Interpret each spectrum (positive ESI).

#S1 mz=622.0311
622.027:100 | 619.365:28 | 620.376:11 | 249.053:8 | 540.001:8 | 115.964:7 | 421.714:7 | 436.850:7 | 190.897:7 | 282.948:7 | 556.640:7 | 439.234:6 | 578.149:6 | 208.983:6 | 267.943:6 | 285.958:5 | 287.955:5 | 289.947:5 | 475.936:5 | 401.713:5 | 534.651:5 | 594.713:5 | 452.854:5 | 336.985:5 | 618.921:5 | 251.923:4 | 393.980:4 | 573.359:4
Not annotated. tR 591 s.

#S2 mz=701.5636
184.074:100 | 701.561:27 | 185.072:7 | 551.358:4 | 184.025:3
Level 3: SM 34:2;O2 | C39H77N2O6P | [M+H]+. tR 550 s.
Fragment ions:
  184.074 C5H15NO4P+
  701.561 precursor

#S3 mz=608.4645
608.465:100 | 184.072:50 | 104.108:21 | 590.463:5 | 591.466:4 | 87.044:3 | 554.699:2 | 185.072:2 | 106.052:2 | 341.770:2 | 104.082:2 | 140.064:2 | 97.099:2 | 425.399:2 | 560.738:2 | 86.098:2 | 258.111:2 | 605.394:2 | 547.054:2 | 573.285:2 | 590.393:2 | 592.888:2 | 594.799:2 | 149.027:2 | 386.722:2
LPC 24:0, C32H66NO7P, [M+H]+; lysophosphatidylcholine by its class-specific fragments. Branching and the place of the chain on the backbone are not determined. tR 545 s.
Fragment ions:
  87.044 C4H7O2+
  104.108 C5H14NO+
  608.465 precursor

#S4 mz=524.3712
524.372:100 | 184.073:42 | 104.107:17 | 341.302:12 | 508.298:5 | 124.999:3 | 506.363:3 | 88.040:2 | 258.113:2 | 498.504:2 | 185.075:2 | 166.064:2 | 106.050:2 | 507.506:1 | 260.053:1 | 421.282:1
Lipid: LPC 18:0 (C26H54NO7P, [M+H]+). The spectrum gives chain length, not branching or attachment site. tR 306 s.
Fragment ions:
  88.040 C3H6NO2+
  104.107 C5H14NO+
  124.999 C2H6O4P+
  184.073 C5H15NO4P+
  506.363 C26H53NO6P+ loss of H2O
  524.372 precursor

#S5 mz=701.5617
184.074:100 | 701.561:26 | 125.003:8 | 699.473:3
Level 3: SM 34:2;O2 | C39H77N2O6P | [M+H]+. tR 552 s.
Fragment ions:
  184.074 C5H15NO4P+
  701.561 precursor

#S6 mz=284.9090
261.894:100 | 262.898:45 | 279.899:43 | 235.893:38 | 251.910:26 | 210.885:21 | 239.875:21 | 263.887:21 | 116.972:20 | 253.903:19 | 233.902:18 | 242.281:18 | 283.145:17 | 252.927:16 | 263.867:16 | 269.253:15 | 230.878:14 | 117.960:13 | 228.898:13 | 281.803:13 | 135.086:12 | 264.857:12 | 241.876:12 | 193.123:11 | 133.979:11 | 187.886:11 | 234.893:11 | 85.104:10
No annotation. tR 605 s.

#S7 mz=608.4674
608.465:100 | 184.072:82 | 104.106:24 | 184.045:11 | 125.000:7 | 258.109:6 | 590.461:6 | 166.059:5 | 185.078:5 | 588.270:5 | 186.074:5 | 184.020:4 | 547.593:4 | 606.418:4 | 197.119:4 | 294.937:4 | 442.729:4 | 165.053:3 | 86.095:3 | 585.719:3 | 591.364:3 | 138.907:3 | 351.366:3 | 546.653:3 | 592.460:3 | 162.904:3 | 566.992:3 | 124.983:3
Level 3: LPC 24:0 | C32H66NO7P | [M+H]+. tR 545 s.
Fragment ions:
  125.000 C2H6O4P+
  197.119 C11H17O3+
  258.109 C8H21NO6P+
  608.465 precursor

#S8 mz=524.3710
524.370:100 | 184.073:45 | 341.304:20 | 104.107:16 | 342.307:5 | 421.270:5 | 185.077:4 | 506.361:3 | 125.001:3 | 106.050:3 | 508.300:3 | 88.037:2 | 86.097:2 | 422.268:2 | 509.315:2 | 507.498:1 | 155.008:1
Level 3: LPC 18:0 | C26H54NO7P | [M+H]+. tR 304 s.
Fragment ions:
  104.107 C5H14NO+
  106.050 C3H8NO3+
  125.001 C2H6O4P+
  184.073 C5H15NO4P+
  341.304 C21H41O3+
  421.270 C21H42O6P+
  506.361 C26H53NO6P+ loss of H2O
  524.370 precursor

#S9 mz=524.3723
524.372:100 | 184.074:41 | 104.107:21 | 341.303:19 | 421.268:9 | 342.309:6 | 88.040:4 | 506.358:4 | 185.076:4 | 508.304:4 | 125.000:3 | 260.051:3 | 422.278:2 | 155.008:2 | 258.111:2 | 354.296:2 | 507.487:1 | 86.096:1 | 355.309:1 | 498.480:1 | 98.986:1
Level 3: LPC 18:0 | C26H54NO7P | [M+H]+. Branching and the place of the chain on the backbone are not determined. tR 303 s.
Fragment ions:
  88.040 C3H6NO2+
  104.107 C5H14NO+
  125.000 C2H6O4P+
  184.074 C5H15NO4P+
  258.111 C8H21NO6P+
  341.303 C21H41O3+
  506.358 C26H53NO6P+ loss of H2O
  524.372 precursor

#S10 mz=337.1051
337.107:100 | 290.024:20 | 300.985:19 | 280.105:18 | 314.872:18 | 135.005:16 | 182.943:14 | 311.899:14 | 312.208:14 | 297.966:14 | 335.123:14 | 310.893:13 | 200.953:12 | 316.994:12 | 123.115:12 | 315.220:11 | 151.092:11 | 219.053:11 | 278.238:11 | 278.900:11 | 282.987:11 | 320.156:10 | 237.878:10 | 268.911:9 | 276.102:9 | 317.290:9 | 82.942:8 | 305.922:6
Unassigned. tR 376 s.

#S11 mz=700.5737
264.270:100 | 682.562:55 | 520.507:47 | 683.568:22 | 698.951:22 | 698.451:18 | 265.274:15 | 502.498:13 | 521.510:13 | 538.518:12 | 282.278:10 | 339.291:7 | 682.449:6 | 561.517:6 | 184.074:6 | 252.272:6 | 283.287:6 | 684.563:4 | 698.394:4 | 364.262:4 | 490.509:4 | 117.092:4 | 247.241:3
hexosylceramide; HexCer 18:1;O2/16:0; C40H77NO8; [M+H]+. Double-bond positions are not determined. tR 628 s.
Fragment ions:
  264.270 C18H34N+
  282.278 C18H36NO+
  339.291 C21H39O3+
  502.498 C34H64NO+
  520.507 C34H66NO2+
  538.518 C34H68NO3+
  682.562 C40H76NO7+ loss of H2O

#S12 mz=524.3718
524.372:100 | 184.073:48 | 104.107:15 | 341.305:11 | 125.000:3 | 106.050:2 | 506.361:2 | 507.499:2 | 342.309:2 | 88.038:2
lysophosphatidylcholine; LPC 18:0; C26H54NO7P; [M+H]+. tR 305 s.
Fragment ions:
  104.107 C5H14NO+
  106.050 C3H8NO3+
  125.000 C2H6O4P+
  184.073 C5H15NO4P+
  341.305 C21H41O3+
  506.361 C26H53NO6P+ loss of H2O
  524.372 precursor

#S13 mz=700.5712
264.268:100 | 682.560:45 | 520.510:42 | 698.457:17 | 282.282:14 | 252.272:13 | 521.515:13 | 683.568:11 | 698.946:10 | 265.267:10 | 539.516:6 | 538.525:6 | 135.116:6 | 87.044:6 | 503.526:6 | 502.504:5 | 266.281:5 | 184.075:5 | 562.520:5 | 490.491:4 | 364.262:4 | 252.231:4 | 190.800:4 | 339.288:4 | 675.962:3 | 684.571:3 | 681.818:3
[M+H]+ of HexCer 18:1;O2/16:0, C40H77NO8 (rule-based lipid annotation). tR 628 s.
Fragment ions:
  87.044 C4H7O2+
  264.268 C18H34N+
  282.282 C18H36NO+
  520.510 C34H66NO2+
  538.525 C34H68NO3+
  539.516 C38H67O+
  562.520 C36H68NO3+
  682.560 C40H76NO7+ loss of H2O

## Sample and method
Sample origin: Mus musculus
MS platform: Bruker impact HD (Q-TOF)
Time: embryonic day 17.5
Dataset: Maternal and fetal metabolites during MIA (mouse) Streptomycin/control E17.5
Keywords: microbiome, fetomaternal, pregnancy, antibiotics
Accession: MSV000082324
